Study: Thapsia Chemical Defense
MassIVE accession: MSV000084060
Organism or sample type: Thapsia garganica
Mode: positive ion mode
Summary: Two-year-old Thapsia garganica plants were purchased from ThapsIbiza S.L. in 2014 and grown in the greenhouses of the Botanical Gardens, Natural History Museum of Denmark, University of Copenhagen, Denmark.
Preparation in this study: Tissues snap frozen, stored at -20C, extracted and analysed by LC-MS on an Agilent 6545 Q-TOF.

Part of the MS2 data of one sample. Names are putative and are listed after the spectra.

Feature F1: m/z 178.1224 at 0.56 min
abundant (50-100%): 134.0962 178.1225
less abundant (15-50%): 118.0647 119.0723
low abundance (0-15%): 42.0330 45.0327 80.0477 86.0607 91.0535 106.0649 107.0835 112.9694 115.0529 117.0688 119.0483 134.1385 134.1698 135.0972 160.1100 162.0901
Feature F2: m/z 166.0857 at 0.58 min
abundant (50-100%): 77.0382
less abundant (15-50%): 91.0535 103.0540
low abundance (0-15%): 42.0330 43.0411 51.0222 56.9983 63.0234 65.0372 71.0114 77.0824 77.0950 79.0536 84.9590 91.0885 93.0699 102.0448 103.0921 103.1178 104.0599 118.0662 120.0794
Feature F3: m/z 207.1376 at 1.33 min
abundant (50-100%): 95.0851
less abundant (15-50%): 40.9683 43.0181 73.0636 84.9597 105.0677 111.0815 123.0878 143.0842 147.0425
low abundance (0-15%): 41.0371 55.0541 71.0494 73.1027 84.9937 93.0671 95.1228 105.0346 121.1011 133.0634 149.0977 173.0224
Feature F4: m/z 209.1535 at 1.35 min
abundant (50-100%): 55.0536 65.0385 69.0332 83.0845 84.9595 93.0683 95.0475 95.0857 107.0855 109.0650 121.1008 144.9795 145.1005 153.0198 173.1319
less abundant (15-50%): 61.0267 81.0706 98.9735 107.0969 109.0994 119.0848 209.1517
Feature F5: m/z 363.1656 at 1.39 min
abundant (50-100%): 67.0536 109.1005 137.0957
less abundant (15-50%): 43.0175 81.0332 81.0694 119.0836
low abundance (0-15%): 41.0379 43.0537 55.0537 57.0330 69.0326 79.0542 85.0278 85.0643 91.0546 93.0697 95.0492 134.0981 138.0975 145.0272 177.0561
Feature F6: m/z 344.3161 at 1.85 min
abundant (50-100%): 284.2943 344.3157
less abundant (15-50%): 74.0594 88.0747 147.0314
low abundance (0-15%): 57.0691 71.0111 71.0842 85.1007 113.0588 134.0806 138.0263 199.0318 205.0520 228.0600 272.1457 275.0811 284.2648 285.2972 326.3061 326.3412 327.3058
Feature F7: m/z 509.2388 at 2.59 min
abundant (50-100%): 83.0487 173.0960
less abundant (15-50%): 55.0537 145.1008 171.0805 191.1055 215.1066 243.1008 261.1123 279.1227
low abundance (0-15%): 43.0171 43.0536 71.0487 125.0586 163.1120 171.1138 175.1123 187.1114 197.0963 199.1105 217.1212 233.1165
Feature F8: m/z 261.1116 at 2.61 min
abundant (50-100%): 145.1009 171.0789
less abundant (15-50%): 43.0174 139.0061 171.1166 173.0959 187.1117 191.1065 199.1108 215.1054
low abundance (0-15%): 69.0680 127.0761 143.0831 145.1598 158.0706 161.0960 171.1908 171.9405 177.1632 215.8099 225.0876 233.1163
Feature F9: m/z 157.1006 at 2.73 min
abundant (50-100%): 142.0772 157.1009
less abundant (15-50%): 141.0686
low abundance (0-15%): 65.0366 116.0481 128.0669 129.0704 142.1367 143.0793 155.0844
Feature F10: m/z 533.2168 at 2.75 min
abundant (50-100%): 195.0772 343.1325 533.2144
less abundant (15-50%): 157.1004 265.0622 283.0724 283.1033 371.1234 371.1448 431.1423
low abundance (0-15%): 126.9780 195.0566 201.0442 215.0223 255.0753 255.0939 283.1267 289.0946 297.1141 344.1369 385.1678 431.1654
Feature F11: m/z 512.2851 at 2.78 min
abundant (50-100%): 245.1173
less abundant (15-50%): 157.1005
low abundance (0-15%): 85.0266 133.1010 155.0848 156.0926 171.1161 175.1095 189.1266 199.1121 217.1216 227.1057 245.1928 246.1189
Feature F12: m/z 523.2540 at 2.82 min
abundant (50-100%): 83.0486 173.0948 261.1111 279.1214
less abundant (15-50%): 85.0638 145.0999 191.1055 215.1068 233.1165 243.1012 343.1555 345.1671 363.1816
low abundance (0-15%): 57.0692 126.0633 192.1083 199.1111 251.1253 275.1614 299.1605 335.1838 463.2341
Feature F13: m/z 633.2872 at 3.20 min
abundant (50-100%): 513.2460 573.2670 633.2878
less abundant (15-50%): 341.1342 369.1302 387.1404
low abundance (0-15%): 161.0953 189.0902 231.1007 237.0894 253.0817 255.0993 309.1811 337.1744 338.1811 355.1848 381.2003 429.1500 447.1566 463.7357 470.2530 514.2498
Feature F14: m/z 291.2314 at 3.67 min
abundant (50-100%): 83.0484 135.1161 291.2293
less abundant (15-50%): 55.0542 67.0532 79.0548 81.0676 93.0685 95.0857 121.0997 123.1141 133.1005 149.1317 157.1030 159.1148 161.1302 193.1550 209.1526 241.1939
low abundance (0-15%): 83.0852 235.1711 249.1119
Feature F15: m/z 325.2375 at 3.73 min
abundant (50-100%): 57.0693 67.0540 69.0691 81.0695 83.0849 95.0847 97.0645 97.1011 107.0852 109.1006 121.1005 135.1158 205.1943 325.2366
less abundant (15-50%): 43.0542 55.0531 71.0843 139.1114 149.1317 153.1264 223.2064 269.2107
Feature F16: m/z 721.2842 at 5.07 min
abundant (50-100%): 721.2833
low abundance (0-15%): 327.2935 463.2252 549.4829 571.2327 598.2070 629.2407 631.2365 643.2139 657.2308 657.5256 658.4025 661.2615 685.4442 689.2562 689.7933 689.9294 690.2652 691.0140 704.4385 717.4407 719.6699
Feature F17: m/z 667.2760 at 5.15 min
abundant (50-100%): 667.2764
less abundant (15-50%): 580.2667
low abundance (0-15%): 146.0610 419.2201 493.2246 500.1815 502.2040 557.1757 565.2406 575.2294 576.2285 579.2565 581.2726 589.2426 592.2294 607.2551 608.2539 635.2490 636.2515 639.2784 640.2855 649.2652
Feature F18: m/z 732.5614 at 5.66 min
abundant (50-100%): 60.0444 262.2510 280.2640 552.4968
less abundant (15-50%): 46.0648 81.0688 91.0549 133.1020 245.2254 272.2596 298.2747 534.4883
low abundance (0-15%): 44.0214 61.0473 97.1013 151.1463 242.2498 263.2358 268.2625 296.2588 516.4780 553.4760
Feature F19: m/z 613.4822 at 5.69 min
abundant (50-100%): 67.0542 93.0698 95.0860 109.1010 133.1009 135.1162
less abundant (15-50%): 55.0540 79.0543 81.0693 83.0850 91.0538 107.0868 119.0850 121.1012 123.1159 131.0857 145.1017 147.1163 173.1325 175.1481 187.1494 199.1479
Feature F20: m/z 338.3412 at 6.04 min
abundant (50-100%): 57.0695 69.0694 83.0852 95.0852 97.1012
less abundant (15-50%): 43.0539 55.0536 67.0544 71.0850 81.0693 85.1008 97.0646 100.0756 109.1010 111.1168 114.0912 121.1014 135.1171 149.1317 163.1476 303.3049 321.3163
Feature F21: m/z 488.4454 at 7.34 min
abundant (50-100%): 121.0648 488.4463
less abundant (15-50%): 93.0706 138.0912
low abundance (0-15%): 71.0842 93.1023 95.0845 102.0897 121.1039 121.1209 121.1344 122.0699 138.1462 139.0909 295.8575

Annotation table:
F1 (178.1224): Fragment formulas: 134.0962 C9H12N+, 118.0647 C8H8N+, 45.0327 C2H5O+. Likely formula C11H15NO ([M+H]+, ion C11H16NO+).
F2 (166.0857): Main product ions: 103.0540 C8H7+, 77.0382 C6H5+. Composition C9H12NO2+; not identified further.
F3 (207.1376): Composition C13H19O2+; not identified further.
F4 (209.1535): Fragment formulas: 109.0650 C7H9O+, 55.0536 C4H7+. Likely formula C13H20O2 ([M+H]+, ion C13H21O2+).
Chance of each structure for C13H20O2 [M+H]+: CC(=O)C=CC12OC1(C)CCCC2(C)C, p=0.15; 1-cyclohexyl-2-methyl-3,8-dioxatricyclo[5.1.0.02,4]octane, CC12OC1CCC1OC12C1CCCCC1, p=0.03; not listed, p=0.82
F5 (363.1656): Fragments: 137.0957 C9H13O+, 109.1005 C8H13+, 67.0536 C5H7+. Likely formula C16H26O9 ([M+H]+, ion C16H27O9+).
F6 (344.3161): Assigned ions: 284.2943 C18H38NO+, 134.0806 C5H12NO3+, 88.0747 C4H10NO+, 85.1007 C6H13+, 74.0594 C3H8NO+, 57.0691 C4H9+. Likely formula C20H41NO3 ([M+H]+, ion C20H42NO3+).
F7 (509.2388): Fragment formulas: 261.1123 C15H17O4+, 173.0960 C12H13O+, 145.1008 C11H13+, 83.0487 C5H7O+. Tentative: Nortrilobolide (C26H36O10, [M+H]+), O1C(=O)C(C)(O)C2(O)C(OC(=O)CCC)CC(C)(OC(C)=O)C3CC(OC(=O)C(C)=CC)C(C)=C3C12, or a close isomer. Class: Carboxylic acids and derivatives.
F8 (261.1116): Composition C15H17O4+; not identified further. May be an in-source fragment.
F9 (157.1006): Main product ions: 141.0686 C11H9+, 129.0704 C10H9+. Composition C12H13+; not identified further.
F10 (533.2168): Unassigned.
F11 (512.2851): Likely formula C26H38O9 ([M+NH4]+, ion C26H42NO9+). Likely class: Prenol lipids.
F12 (523.2540): Likely formula C27H38O10 ([M+H]+, ion C27H39O10+).
Chance of each structure for C27H38O10 [M+H]+: Trilobolide, CC=C(C)C(=O)OC1CC2C(=C1C)C1OC(=O)C(C)(O)C1(O)C(OC(=O)C(C)CC)CC2(C)OC(C)=O, p=0.26; not listed, p=0.74
F13 (633.2872): Fragments: 381.2003 C22H30NaO4+, 369.1302 C19H22NaO6+, 341.1342 C18H22NaO5+, 161.0953 C11H13O+. Likely formula C31H46O12 ([M+Na]+, ion C31H46NaO12+).
F14 (291.2314): Composition C19H31O2+; not identified further.
F15 (325.2375): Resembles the [M+H-H2O]+ spectrum of MG 16:1 (m/z 311.2581); the precursor differs by +O -H2. 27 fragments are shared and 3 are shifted. Ion formula C19H33O4+. Probably CH2 oxidized to a carbonyl; the site is not known. Treat the relationship as a lead only.
F16 (721.2842): Likely formula C38H42N4O9 ([M+Na]+, ion C38H42N4NaO9+). Another ion of the same compound would help confirm this.
F17 (667.2760): Fragment formulas: 649.2652 C37H37N4O7+, 639.2784 C36H39N4O7+, 635.2490 C36H35N4O7+, 607.2551 C35H35N4O6+. Likely formula C37H38N4O8 ([M+H]+, ion C37H39N4O8+). Likely class: Tetrapyrroles and derivatives.
F18 (732.5614): Likely formula C40H77NO10 ([M+H]+, ion C40H78NO10+). Likely class: Sphingolipids.
F19 (613.4822): Peaks explained: 135.1162 C10H15+, 133.1009 C10H13+, 109.1010 C8H13+, 95.0860 C7H11+, 93.0698 C7H9+, 67.0542 C5H7+. Composition C39H65O5+; not identified further. Likely class: Glycerolipids.
F20 (338.3412): Fragments: 83.0852 C6H11+, 69.0694 C5H9+, 57.0695 C4H9+. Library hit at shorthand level: FA 22:1 amide | C22H43NO | [M+H]+. (fatty acid amide)
F21 (488.4454): Composition C32H58NO2+; not identified further. Likely class: Phenols.
